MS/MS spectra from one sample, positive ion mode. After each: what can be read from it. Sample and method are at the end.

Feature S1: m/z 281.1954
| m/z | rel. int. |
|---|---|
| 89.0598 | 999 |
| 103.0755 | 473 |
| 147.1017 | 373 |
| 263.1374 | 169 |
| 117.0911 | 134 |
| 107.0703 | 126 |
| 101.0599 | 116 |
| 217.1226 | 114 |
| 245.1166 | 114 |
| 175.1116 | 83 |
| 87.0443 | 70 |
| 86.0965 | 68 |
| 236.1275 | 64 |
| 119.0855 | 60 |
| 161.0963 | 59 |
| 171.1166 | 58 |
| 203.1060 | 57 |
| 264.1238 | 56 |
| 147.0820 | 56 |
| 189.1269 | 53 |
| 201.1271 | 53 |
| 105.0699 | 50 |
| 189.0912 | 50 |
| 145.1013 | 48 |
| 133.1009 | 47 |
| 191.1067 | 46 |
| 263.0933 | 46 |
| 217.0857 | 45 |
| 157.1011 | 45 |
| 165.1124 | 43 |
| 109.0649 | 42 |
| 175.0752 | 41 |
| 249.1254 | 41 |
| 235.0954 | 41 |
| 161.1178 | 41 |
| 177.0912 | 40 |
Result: C13H29O6+; most likely C13H28O6 as [M+H]+. No structure assigned. Class: Organooxygen compounds. Estimated probability 0.97. tR 4.3 min.
Peak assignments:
- 165.1124 = C7H17O4+
- 161.1178 = C8H17O3+
- 147.1017 = C7H15O3+
- 145.1013 = C11H13+
- 133.1009 = C10H13+
- 119.0855 = C9H11+
- 117.0911 = C6H13O2+
- 109.0649 = C7H9O+
- 107.0703 = C4H11O3+
- 105.0699 = C8H9+
- 103.0755 = C5H11O2+
- 101.0599 = C5H9O2+
- 89.0598 = C4H9O2+
- 87.0443 = C4H7O2+

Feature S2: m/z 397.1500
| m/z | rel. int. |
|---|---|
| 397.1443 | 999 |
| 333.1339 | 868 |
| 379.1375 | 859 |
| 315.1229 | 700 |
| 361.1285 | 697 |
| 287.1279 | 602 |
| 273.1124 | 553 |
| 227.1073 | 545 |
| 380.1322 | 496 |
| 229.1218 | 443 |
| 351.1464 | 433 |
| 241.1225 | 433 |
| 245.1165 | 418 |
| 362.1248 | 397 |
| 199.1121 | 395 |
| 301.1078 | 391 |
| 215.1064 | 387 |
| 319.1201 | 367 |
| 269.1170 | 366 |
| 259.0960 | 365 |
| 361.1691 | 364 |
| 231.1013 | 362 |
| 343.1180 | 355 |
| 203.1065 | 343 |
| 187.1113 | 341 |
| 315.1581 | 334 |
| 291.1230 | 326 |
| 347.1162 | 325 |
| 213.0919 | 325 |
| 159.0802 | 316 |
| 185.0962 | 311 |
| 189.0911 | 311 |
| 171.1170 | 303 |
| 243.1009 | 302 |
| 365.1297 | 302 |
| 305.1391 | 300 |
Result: Not annotated. tR 4.3 min.

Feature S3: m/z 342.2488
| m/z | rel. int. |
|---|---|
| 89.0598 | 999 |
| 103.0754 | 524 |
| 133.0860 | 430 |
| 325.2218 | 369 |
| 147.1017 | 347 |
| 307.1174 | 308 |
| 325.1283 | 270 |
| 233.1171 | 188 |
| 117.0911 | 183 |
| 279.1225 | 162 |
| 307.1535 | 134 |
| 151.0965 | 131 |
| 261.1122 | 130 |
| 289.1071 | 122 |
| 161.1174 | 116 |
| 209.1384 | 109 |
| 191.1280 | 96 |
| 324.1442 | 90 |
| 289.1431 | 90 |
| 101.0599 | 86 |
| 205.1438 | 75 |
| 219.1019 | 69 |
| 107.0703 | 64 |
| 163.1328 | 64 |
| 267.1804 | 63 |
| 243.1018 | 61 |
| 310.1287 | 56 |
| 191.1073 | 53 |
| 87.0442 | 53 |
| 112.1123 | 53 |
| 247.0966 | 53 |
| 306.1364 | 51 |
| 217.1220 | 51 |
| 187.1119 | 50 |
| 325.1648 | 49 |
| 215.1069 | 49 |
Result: C15H36NO7+; most likely C15H32O7 as [M+NH4]+. No structure assigned. Class: Organooxygen compounds. Estimated probability 0.92. tR 4.5 min.
Peak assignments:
- 325.2218 = C15H33O7+ loss of NH3
- 267.1804 = C12H27O6+ loss of C3H9NO
- 209.1384 = C9H21O5+
- 187.1119 = C13H15O+
- 163.1328 = C8H19O3+
- 161.1174 = C8H17O3+
- 151.0965 = C6H15O4+
- 147.1017 = C7H15O3+
- 133.0860 = C6H13O3+
- 117.0911 = C6H13O2+
- 107.0703 = C4H11O3+
- 103.0754 = C5H11O2+
- 101.0599 = C5H9O2+
- 89.0598 = C4H9O2+
- 87.0442 = C4H7O2+

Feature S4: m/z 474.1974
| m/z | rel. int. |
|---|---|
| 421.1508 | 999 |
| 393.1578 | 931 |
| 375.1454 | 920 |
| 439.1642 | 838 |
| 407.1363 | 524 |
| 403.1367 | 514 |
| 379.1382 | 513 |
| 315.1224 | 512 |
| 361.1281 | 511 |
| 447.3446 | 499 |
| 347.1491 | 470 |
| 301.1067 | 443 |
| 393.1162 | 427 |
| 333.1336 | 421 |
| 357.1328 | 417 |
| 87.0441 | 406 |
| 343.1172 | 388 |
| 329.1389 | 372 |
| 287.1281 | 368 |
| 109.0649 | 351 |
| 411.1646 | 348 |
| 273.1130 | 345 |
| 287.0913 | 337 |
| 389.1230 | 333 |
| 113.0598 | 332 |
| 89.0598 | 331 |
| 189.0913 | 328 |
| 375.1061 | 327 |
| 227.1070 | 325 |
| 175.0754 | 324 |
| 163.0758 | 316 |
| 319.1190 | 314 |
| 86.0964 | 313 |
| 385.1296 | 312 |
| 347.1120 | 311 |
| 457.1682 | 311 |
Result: Composition C21H32NO11+; not identified further. Estimated probability 0.97. tR 4.5 min.
Peak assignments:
- 421.1508 = C21H25O9+ loss of 2 H2O + NH3
- 411.1646 = C20H27O9+ loss of CH5NO2
- 389.1230 = C20H21O8+ loss of CH11NO3
- 385.1296 = C21H21O7+ loss of H11NO4
- 379.1382 = C19H23O8+ loss of C2H9NO3
- 375.1454 = C20H23O7+ loss of CH9NO4
- 375.1061 = C19H19O8+ loss of C2H13NO3
- 361.1281 = C19H21O7+
- 357.1328 = C20H21O6+
- 347.1491 = C19H23O6+
- 347.1120 = C18H19O7+
- 343.1172 = C19H19O6+
- 333.1336 = C18H21O6+
- 329.1389 = C19H21O5+
- 315.1224 = C18H19O5+
- 227.1070 = C15H15O2+
- 189.0913 = C12H13O2+
- 175.0754 = C11H11O2+
- 163.0758 = C10H11O2+
- 113.0598 = C6H9O2+
- 109.0649 = C7H9O+
- 89.0598 = C4H9O2+
- 87.0441 = C4H7O2+

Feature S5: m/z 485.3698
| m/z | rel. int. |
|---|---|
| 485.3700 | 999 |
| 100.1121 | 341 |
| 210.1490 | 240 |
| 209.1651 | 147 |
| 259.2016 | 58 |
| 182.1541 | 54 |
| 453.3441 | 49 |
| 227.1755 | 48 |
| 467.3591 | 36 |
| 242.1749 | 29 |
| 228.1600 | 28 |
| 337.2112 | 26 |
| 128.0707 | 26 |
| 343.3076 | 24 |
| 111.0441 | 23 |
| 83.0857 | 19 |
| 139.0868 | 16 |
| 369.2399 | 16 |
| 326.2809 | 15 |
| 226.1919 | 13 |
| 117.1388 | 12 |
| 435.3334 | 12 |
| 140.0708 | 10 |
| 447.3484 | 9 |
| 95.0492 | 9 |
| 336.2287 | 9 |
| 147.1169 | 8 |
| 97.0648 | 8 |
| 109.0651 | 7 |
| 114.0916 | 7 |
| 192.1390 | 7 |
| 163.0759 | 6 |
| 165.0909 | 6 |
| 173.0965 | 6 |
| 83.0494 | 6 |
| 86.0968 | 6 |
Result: C25H49N4O5+; most likely C25H48N4O5 as [M+H]+. No structure assigned. Class: Carboxylic acids and derivatives. Estimated probability 0.99. tR 4.6 min.
Peak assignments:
- 485.3700 = C25H49N4O5+ (precursor)
- 467.3591 = C25H47N4O4+ loss of H2O
- 453.3441 = C24H45N4O4+ loss of CH4O
- 369.2399 = C19H33N2O5+
- 343.3076 = C18H39N4O2+
- 326.2809 = C18H36N3O2+
- 259.2016 = C13H27N2O3+
- 242.1749 = C13H24NO3+
- 228.1600 = C12H22NO3+
- 227.1755 = C12H23N2O2+
- 210.1490 = C12H20NO2+
- 209.1651 = C12H21N2O+
- 182.1541 = C11H20NO+
- 139.0868 = C7H11N2O+
- 128.0707 = C6H10NO2+
- 111.0441 = C6H7O2+
- 100.1121 = C6H14N+
- 83.0857 = C6H11+

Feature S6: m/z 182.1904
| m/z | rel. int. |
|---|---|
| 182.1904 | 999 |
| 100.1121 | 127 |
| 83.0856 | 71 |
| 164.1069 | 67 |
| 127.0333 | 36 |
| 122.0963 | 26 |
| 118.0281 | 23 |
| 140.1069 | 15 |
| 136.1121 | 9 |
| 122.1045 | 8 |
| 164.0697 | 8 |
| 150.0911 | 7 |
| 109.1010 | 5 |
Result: Composition C12H24N+; not identified further. Estimated probability 0.98. tR 4.7 min.
Peak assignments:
- 182.1904 = C12H24N+ (precursor)
- 109.1010 = C8H13+ loss of C4H11N
- 100.1121 = C6H14N+ loss of C6H10
- 83.0856 = C6H11+ loss of C6H13N

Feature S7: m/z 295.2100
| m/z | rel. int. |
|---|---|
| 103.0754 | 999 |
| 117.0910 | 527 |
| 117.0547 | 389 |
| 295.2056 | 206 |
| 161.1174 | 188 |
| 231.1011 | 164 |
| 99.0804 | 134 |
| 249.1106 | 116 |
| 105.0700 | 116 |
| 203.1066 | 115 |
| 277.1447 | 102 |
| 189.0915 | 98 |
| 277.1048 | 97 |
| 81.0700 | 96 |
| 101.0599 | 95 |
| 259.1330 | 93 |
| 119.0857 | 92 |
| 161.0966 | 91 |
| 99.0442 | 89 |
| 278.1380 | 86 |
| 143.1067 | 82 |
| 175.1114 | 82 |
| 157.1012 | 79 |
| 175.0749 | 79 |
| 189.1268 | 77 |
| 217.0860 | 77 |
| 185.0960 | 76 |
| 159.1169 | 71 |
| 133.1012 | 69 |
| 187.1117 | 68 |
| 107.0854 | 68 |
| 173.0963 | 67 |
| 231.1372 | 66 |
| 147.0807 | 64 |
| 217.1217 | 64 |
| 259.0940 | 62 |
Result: C14H31O6+; most likely C14H30O6 as [M+H]+. No structure assigned. Estimated probability 0.92. tR 4.8 min.
Peak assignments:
- 161.1174 = C8H17O3+
- 161.0966 = C11H13O+
- 159.1169 = C12H15+
- 157.1012 = C12H13+
- 147.0807 = C10H11O+
- 143.1067 = C8H15O2+
- 133.1012 = C10H13+
- 119.0857 = C9H11+
- 117.0910 = C6H13O2+
- 117.0547 = C5H9O3+
- 107.0854 = C8H11+
- 105.0700 = C8H9+
- 103.0754 = C5H11O2+
- 101.0599 = C5H9O2+
- 99.0804 = C6H11O+
- 99.0442 = C5H7O2+
- 81.0700 = C6H9+

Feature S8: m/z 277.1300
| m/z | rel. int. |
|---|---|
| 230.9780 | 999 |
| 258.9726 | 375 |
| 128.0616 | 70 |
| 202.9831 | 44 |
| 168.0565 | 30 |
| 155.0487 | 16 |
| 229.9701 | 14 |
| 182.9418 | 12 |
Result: No annotation. tR 5.0 min.

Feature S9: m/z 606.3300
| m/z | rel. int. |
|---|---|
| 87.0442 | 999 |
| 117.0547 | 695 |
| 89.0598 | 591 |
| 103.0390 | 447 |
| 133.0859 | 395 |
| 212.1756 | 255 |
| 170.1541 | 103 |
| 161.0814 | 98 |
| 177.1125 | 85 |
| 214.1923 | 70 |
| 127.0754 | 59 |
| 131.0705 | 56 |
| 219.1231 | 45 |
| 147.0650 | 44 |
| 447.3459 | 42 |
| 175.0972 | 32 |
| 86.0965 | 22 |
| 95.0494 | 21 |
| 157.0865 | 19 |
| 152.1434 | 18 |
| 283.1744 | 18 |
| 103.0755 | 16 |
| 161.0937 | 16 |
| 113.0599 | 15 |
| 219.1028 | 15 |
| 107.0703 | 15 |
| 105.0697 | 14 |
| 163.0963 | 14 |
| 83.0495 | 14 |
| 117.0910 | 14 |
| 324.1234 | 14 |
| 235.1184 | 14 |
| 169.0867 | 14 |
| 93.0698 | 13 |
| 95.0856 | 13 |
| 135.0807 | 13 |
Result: C25H52NO15+; most likely C25H48O15 as [M+NH4]+. No structure assigned. Estimated probability 0.94. tR 5.2 min.
Peak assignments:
- 219.1231 = C10H19O5+
- 177.1125 = C8H17O4+
- 170.1541 = C10H20NO+
- 161.0814 = C7H13O4+
- 147.0650 = C6H11O4+
- 133.0859 = C6H13O3+
- 131.0705 = C6H11O3+
- 127.0754 = C7H11O2+
- 117.0547 = C5H9O3+
- 103.0390 = C4H7O3+
- 89.0598 = C4H9O2+
- 87.0442 = C4H7O2+

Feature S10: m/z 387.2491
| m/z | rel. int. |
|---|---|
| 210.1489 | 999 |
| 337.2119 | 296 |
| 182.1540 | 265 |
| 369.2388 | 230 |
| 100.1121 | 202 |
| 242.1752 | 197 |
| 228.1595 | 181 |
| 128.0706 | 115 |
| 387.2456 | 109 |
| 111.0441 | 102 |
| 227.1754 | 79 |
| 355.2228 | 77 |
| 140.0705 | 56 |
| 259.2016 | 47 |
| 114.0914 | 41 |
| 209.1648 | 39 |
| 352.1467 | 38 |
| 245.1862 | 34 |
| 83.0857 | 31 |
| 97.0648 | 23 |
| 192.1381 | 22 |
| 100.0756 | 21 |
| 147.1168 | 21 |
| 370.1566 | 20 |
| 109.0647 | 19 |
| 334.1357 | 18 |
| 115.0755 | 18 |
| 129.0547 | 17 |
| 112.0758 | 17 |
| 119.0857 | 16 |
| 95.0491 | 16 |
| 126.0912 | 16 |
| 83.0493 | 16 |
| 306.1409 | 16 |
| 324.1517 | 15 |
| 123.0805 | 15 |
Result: C19H35N2O6+; most likely C19H34N2O6 as [M+H]+. No structure assigned. Estimated probability 1.00. tR 5.4 min.
Peak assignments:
- 387.2456 = C19H35N2O6+ (precursor)
- 369.2388 = C19H33N2O5+ loss of H2O
- 355.2228 = C18H31N2O5+ loss of CH4O
- 337.2119 = C18H29N2O4+ loss of CH6O2
- 259.2016 = C13H27N2O3+
- 242.1752 = C13H24NO3+
- 228.1595 = C12H22NO3+
- 227.1754 = C12H23N2O2+
- 210.1489 = C12H20NO2+
- 182.1540 = C11H20NO+
- 140.0705 = C7H10NO2+
- 128.0706 = C6H10NO2+
- 114.0914 = C6H12NO+
- 111.0441 = C6H7O2+
- 100.1121 = C6H14N+

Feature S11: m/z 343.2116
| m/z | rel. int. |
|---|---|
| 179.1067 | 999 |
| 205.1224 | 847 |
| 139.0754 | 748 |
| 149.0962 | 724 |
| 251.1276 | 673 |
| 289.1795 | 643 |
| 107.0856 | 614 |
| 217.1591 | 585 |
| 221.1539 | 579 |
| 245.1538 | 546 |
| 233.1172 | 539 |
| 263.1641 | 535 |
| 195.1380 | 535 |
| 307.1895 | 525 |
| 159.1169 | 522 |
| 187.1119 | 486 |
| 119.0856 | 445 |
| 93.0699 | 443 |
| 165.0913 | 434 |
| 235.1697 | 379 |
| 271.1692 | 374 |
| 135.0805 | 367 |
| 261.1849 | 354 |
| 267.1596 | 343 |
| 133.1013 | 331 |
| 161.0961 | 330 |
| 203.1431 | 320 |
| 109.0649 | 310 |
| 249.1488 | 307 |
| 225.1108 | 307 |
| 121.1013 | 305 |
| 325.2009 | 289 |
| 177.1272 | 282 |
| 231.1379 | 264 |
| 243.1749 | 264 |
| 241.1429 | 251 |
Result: Composition C18H31O6+; not identified further. Estimated probability 1.00. tR 5.4 min.
Peak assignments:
- 325.2009 = C18H29O5+ loss of H2O
- 307.1895 = C18H27O4+ loss of 2 H2O
- 289.1795 = C18H25O3+ loss of 3 H2O
- 271.1692 = C18H23O2+ loss of H8O4
- 267.1596 = C15H23O4+ loss of C3H8O2
- 263.1641 = C16H23O3+ loss of C2H8O3
- 261.1849 = C17H25O2+ loss of CH6O4
- 249.1488 = C15H21O3+ loss of C3H10O3
- 245.1538 = C16H21O2+ loss of C2H10O4
- 243.1749 = C17H23O+
- 241.1429 = C13H21O4+
- 235.1697 = C15H23O2+
- 231.1379 = C15H19O2+
- 221.1539 = C14H21O2+
- 217.1591 = C15H21O+
- 195.1380 = C12H19O2+
- 187.1119 = C13H15O+
- 179.1067 = C11H15O2+
- 177.1272 = C12H17O+
- 165.0913 = C10H13O2+
- 161.0961 = C11H13O+
- 159.1169 = C12H15+
- 149.0962 = C10H13O+
- 139.0754 = C8H11O2+
- 135.0805 = C9H11O+
- 133.1013 = C10H13+
- 121.1013 = C9H13+
- 119.0856 = C9H11+
- 109.0649 = C7H9O+
- 107.0856 = C8H11+
- 93.0699 = C7H9+

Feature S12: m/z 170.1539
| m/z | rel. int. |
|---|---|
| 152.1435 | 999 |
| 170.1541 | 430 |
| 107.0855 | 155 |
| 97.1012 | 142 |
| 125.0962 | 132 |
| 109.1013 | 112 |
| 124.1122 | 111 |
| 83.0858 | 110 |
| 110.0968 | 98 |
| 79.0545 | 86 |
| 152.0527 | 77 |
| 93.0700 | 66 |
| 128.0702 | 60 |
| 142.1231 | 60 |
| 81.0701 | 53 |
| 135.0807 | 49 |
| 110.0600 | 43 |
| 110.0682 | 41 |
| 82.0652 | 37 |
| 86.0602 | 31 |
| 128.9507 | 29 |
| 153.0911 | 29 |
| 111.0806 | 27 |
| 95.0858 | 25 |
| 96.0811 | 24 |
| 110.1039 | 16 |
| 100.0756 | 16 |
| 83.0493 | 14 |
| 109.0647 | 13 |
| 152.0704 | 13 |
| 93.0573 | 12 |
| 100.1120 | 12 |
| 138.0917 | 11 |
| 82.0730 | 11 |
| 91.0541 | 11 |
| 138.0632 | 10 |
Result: Composition C10H20NO+; not identified further. Estimated probability 0.98. tR 5.5 min.
Peak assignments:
- 170.1541 = C10H20NO+ (precursor)
- 152.1435 = C10H18N+ loss of H2O
- 142.1231 = C8H16NO+ loss of C2H4
- 125.0962 = C8H13O+ loss of C2H7N
- 124.1122 = C8H14N+ loss of C2H6O
- 110.0968 = C7H12N+ loss of C3H8O
- 109.1013 = C8H13+ loss of C2H7NO
- 107.0855 = C8H11+ loss of C2H9NO
- 97.1012 = C7H13+ loss of C3H7NO
- 93.0700 = C7H9+ loss of C3H11NO
- 83.0858 = C6H11+ loss of C4H9NO
- 81.0701 = C6H9+ loss of C4H11NO
- 79.0545 = C6H7+ loss of C4H13NO

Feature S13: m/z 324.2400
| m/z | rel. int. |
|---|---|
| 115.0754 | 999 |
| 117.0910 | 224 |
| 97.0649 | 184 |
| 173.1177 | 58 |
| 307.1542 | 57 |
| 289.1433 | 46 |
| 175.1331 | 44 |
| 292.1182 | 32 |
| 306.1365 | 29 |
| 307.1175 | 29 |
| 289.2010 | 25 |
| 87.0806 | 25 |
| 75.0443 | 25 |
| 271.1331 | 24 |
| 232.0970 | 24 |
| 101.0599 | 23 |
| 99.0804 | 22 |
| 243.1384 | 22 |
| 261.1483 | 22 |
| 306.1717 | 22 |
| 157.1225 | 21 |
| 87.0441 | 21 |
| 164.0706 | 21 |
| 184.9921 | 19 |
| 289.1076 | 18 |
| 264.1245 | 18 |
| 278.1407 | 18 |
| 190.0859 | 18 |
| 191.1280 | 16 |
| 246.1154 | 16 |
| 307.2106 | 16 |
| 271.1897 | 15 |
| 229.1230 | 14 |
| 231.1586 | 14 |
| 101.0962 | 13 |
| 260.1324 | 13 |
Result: C15H34NO6+; most likely C15H30O6 as [M+NH4]+. No structure assigned. Estimated probability 0.99. tR 5.5 min.
Peak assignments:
- 175.1331 = C9H19O3+
- 173.1177 = C9H17O3+
- 117.0910 = C6H13O2+
- 115.0754 = C6H11O2+
- 97.0649 = C6H9O+

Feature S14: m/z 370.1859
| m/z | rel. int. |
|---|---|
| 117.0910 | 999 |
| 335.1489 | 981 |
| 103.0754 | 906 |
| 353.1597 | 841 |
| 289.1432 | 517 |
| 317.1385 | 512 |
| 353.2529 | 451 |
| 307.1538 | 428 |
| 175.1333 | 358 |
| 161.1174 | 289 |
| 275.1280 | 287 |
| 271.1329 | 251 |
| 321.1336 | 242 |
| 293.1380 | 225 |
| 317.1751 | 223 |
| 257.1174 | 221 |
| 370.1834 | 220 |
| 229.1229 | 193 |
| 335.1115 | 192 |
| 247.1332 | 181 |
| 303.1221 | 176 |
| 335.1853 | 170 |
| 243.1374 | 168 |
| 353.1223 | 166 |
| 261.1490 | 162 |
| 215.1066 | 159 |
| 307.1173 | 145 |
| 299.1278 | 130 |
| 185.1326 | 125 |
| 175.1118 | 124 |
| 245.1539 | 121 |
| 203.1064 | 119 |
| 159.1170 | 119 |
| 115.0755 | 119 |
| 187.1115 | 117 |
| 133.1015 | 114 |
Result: C18H28NO7+; most likely C18H24O7 as [M+NH4]+. No structure assigned. Estimated probability 0.99. tR 5.7 min.
Peak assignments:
- 370.1834 = C18H28NO7+ (precursor)
- 353.1597 = C18H25O7+ loss of NH3
- 335.1489 = C18H23O6+ loss of H2O + NH3
- 321.1336 = C17H21O6+ loss of CH7NO
- 317.1385 = C18H21O5+ loss of 2 H2O + NH3
- 307.1538 = C17H23O5+ loss of CH5NO2
- 307.1173 = C16H19O6+ loss of C2H9NO
- 303.1221 = C17H19O5+ loss of CH9NO2
- 299.1278 = C18H19O4+ loss of H9NO3
- 293.1380 = C16H21O5+ loss of C2H7NO2
- 289.1432 = C17H21O4+ loss of CH7NO3
- 275.1280 = C16H19O4+ loss of C2H9NO3
- 271.1329 = C17H19O3+ loss of CH9NO4
- 261.1490 = C16H21O3+
- 257.1174 = C16H17O3+
- 247.1332 = C15H19O3+
- 245.1539 = C16H21O2+
- 243.1374 = C16H19O2+
- 229.1229 = C15H17O2+
- 203.1064 = C13H15O2+
- 187.1115 = C13H15O+
- 185.1326 = C14H17+
- 175.1333 = C9H19O3+
- 175.1118 = C12H15O+
- 161.1174 = C8H17O3+
- 159.1170 = C12H15+
- 133.1015 = C10H13+
- 117.0910 = C6H13O2+
- 115.0755 = C6H11O2+
- 103.0754 = C5H11O2+

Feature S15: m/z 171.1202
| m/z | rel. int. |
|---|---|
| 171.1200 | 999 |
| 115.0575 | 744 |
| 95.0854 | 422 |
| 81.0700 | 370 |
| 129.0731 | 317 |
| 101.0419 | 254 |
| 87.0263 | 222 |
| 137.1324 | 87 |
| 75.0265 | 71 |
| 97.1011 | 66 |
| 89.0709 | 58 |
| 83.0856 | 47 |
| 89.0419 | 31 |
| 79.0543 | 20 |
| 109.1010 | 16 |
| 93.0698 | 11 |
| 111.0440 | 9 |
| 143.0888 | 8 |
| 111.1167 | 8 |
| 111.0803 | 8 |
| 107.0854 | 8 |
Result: Composition C10H19S+; not identified further. Estimated probability 1.00. tR 5.7 min.
Peak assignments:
- 171.1200 = C10H19S+ (precursor)
- 137.1324 = C10H17+ loss of H2S
- 129.0731 = C7H13S+ loss of C3H6
- 115.0575 = C6H11S+ loss of C4H8
- 101.0419 = C5H9S+ loss of C5H10
- 97.1011 = C7H13+ loss of C3H6S
- 95.0854 = C7H11+ loss of C3H8S
- 89.0419 = C4H9S+ loss of C6H10
- 87.0263 = C4H7S+ loss of C6H12
- 83.0856 = C6H11+ loss of C4H8S
- 81.0700 = C6H9+ loss of C4H10S
- 75.0265 = C3H7S+ loss of C7H12

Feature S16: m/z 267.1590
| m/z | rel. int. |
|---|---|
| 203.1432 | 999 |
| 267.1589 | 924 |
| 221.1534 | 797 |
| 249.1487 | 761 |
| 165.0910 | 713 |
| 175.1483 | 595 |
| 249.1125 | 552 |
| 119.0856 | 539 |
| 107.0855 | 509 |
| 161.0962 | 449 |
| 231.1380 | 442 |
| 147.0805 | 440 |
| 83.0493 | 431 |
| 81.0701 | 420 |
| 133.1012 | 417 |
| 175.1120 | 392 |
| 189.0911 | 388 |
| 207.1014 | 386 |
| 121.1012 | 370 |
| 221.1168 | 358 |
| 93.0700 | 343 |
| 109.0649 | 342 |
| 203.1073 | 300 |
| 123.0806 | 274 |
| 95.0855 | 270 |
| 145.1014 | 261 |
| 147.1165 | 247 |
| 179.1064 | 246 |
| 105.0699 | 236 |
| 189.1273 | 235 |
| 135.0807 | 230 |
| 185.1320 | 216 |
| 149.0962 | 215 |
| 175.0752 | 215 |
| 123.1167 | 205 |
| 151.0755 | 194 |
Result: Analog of parthenolide (C=C1C(=O)OC2C1CCC(C)=CCCC1(C)OC21); mass difference +18.0106, +H2O. (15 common, 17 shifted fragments) Ion formula C15H23O4+. Treat the relationship as a lead only. tR 5.8 min.
Peak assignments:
- 267.1589 = C15H23O4+ (precursor)
- 249.1487 = C15H21O3+ loss of H2O
- 231.1380 = C15H19O2+ loss of 2 H2O
- 221.1534 = C14H21O2+ loss of CH2O2
- 221.1168 = C13H17O3+ loss of C2H6O
- 207.1014 = C12H15O3+ loss of C3H8O
- 203.1432 = C14H19O+ loss of CH2O2 + H2O
- 203.1073 = C13H15O2+ loss of C2H8O2
- 189.1273 = C13H17O+ loss of C2H6O3
- 189.0911 = C12H13O2+ loss of C3H10O2
- 185.1320 = C14H17+ loss of CH6O4
- 179.1064 = C11H15O2+ loss of C4H8O2
- 175.1483 = C13H19+ loss of C2H4O4
- 175.1120 = C12H15O+ loss of C3H8O3
- 165.0910 = C10H13O2+
- 161.0962 = C11H13O+
- 151.0755 = C9H11O2+
- 149.0962 = C10H13O+
- 147.1165 = C11H15+
- 147.0805 = C10H11O+
- 145.1014 = C11H13+
- 135.0807 = C9H11O+
- 133.1012 = C10H13+
- 123.0806 = C8H11O+
- 121.1012 = C9H13+
- 119.0856 = C9H11+
- 109.0649 = C7H9O+
- 107.0855 = C8H11+
- 105.0699 = C8H9+
- 95.0855 = C7H11+
- 93.0700 = C7H9+
- 81.0701 = C6H9+

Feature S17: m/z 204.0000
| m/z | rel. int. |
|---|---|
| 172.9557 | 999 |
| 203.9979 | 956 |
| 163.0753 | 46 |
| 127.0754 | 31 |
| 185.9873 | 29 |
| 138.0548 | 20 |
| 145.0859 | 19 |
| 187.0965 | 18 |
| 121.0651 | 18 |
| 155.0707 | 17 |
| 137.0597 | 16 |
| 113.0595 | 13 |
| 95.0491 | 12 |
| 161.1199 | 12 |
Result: No annotation. tR 5.8 min.

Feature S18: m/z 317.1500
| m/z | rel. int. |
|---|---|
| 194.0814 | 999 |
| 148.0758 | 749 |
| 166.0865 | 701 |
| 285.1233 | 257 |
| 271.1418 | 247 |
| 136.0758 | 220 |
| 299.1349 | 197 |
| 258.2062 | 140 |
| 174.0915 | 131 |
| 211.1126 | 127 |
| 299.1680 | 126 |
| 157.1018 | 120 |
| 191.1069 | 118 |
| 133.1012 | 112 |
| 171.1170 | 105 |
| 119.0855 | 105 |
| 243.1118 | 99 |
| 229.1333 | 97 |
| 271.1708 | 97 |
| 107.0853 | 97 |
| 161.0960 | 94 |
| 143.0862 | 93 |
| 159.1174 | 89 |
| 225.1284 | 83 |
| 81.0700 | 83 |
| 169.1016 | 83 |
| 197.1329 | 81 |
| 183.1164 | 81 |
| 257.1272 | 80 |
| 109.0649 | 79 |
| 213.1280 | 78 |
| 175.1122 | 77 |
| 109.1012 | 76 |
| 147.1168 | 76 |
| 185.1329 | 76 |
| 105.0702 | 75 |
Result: Composition C17H21N2O4+; not identified further. Estimated probability 0.99. tR 5.9 min.
Peak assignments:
- 285.1233 = C16H17N2O3+ loss of CH4O
- 229.1333 = C14H17N2O+ loss of C3H4O3
- 225.1284 = C16H17O+ loss of CH4N2O3
- 213.1280 = C15H17O+
- 211.1126 = C15H15O+
- 197.1329 = C15H17+
- 194.0814 = C10H12NO3+
- 191.1069 = C12H15O2+
- 185.1329 = C14H17+
- 183.1164 = C14H15+
- 175.1122 = C12H15O+
- 174.0915 = C11H12NO+
- 171.1170 = C13H15+
- 169.1016 = C13H13+
- 166.0865 = C9H12NO2+
- 161.0960 = C11H13O+
- 159.1174 = C12H15+
- 157.1018 = C12H13+
- 148.0758 = C9H10NO+
- 147.1168 = C11H15+
- 143.0862 = C11H11+
- 136.0758 = C8H10NO+
- 133.1012 = C10H13+
- 119.0855 = C9H11+
- 109.1012 = C8H13+
- 109.0649 = C7H9O+
- 107.0853 = C8H11+
- 105.0702 = C8H9+
- 81.0700 = C6H9+

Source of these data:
Source given for the study: environmental samples
Mass spectrometer: Q Exactive
Setting: coral reef, Moorea
Extract: solid-phase extraction (PPL)
Material: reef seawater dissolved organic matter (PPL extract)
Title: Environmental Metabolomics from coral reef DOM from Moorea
